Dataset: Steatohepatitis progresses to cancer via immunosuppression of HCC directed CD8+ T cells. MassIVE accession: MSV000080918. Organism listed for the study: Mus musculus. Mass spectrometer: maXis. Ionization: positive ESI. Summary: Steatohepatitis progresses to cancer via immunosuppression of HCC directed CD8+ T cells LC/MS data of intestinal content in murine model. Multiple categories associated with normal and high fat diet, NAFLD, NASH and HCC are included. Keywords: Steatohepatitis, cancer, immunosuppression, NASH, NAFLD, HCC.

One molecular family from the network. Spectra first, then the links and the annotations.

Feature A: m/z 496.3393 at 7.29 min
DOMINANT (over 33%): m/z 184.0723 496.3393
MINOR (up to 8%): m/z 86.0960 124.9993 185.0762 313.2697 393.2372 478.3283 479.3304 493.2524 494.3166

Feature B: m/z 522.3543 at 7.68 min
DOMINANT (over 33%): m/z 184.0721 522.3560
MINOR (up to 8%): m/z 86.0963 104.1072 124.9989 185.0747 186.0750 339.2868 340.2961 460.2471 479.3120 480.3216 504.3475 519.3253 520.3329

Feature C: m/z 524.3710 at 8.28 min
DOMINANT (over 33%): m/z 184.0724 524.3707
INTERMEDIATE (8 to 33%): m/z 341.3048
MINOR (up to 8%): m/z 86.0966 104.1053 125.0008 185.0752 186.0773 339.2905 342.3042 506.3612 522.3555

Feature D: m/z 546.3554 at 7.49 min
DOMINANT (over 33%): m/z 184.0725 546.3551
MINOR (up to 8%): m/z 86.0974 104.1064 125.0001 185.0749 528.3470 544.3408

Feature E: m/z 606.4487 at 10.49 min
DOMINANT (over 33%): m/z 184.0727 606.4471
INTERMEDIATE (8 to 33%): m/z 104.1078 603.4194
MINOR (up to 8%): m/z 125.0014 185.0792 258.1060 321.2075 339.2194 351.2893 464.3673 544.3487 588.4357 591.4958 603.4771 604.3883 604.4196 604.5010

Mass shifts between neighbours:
A to D: +50.0161, +C4H2
B to D: +24.0011, +C2
D to E: +60.0933, +C4H12
A to C: +28.0317, +C2H4

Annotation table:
D: Fragments are those of a lysophosphatidylcholine. Mass fits LPC 20:3, C28H52NO7P, as [M+H]+. The chain is known only by its carbons and double bonds.
A: Composition C24H51NO7P+; not identified further.
B: Composition C26H53NO7P+; not identified further.
E: Fragment formulas: 184.0727 C5H15NO4P+, 104.1078 C5H14NO+. lysophosphatidylcholine; LPC 24:1; C32H64NO7P; [M+H]+.
C: Assigned ions: 341.3048 C21H41O3+, 184.0724 C5H15NO4P+. Composition C26H55NO7P+; not identified further. (p = 1.00)
